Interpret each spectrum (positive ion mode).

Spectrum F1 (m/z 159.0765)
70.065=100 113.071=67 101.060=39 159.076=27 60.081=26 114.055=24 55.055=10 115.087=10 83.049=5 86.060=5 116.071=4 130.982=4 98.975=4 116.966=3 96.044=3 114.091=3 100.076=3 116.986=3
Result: Main product ions: 113.071 C5H9N2O+, 101.060 C5H9O2+, 70.065 C4H8N+. Ion formula C6H11N2O3+; adduct and structure open. Retention time: 0.3 min.

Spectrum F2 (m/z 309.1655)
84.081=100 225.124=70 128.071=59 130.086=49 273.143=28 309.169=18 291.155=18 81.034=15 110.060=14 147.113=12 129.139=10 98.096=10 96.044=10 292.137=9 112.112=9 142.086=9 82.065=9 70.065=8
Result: [M+H]+ of C12H24N2O7. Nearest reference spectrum fructosyl-lysine, NC(CCCCNCC(=O)C(O)C(O)C(O)CO)C(=O)O; the fit is partial, so an isomer is as likely. Retention time: 0.3 min.

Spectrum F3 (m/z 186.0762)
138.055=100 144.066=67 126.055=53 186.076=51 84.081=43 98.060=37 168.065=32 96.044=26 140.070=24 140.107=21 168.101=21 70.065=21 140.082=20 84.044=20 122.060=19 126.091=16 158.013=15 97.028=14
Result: Assigned ions: 144.066 C6H10NO3+, 138.055 C7H8NO2+. Ion formula C8H12NO4+; adduct and structure open. Retention time: 0.3 min.

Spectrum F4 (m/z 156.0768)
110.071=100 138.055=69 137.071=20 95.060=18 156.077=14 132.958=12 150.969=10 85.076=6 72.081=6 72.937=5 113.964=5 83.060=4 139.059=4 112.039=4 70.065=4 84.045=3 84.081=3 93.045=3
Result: Main product ions: 110.071 C5H8N3+, 95.060 C5H7N2+, 85.076 C4H9N2+, 83.060 C4H7N2+, 72.081 C4H10N+. C6H9N3O2, seen as [M+H]+; assigned to histidine, NC(Cc1c[nH]cn1)C(=O)O. Retention time: 0.3 min.
Structure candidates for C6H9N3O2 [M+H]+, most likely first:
- histidine, NC(Cc1c[nH]cn1)C(=O)O 0.93
- not listed 0.07

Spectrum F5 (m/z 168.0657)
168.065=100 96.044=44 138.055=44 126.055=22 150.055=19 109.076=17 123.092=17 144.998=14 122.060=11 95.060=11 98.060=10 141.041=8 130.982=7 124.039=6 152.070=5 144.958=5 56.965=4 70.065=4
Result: Ion formula C8H10NO3+; adduct and structure open. Retention time: 0.3 min.

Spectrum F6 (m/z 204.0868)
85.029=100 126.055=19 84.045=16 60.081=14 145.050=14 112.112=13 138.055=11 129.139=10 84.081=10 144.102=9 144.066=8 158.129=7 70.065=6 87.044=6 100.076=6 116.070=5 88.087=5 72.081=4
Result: Ion formula C8H14NO5+; adduct and structure open. Retention time: 0.3 min.

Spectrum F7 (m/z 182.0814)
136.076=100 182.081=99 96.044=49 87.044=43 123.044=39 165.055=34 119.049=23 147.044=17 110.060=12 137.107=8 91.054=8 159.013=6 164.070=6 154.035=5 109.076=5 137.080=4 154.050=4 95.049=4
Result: Assigned ions: 165.055 C9H9O3+, 136.076 C8H10NO+, 123.044 C7H7O2+, 119.049 C8H7O+. Tentative: Tyrosine (C9H11NO3, [M+H]+), NC(Cc1ccc(O)cc1)C(=O)O, or a close isomer. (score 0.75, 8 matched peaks). Retention time: 0.4 min.

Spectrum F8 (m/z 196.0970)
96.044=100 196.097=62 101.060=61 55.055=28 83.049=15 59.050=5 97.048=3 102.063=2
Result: Fragment formulas: 101.060 C5H9O2+, 96.044 C5H6NO+, 83.049 C5H7O+, 55.055 C4H7+. Ion formula C10H14NO3+; adduct and structure open. Retention time: 0.4 min.
Structure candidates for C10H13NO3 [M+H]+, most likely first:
- 5-(4-oxo-1-pyridinyl)pentanoic acid, O=C(O)CCCCn1ccc(=O)cc1 0.14
- O=C([O-])CCCC[n+]1cccc(O)c1 (in silico) 0.03
- not listed 0.83

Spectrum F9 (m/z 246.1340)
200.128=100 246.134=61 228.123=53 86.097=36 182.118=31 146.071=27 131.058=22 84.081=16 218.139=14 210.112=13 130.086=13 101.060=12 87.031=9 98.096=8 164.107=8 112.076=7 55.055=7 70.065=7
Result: Ion formula C11H20NO5+; adduct and structure open. Retention time: 0.4 min.

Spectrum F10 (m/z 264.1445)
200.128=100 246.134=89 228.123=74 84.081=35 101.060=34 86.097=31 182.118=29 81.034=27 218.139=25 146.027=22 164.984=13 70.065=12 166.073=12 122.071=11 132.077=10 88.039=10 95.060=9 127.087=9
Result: Fragment formulas: 246.134 C11H20NO5+, 200.128 C10H18NO3+. C11H22NO6+; most likely C11H21NO6 as [M+H]+. No structure assigned. Likely class: Carboxylic acids and derivatives. Retention time: 0.4 min.
Structure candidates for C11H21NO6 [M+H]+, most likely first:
- CC(C)C(NCC(=O)C(O)C(O)C(C)O)C(=O)O (in silico) 0.12
- CC(C)C(NCC1(O)OC(C)C(O)C1O)C(=O)O (in silico) 0.03
- not listed 0.85

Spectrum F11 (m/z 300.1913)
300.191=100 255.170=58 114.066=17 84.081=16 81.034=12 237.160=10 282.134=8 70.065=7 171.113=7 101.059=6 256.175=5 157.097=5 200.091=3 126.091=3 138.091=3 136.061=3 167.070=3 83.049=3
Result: Peaks explained: 255.170 C13H23N2O3+, 114.066 C4H8N3O+, 84.081 C5H10N+, 81.034 C5H5O+. Level 4: C14H25N3O4 | [M+H]+. Retention time: 0.4 min.

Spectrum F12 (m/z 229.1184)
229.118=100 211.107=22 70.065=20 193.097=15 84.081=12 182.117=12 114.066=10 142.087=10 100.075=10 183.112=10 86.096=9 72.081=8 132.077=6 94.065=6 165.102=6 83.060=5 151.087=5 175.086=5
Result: Best ion formula, uncertain: C10H17N2O4+. Retention time: 0.4 min.

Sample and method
Organism: Rattus
Mass spectrometer: Q Exactive
Preparation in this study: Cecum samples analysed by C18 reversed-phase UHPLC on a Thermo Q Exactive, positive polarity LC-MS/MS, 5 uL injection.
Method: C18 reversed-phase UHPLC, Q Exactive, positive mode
Material: cecum
Data set: SEED - Rat Cecum
Tags: SEED, CMI, rat, cecum
Accession: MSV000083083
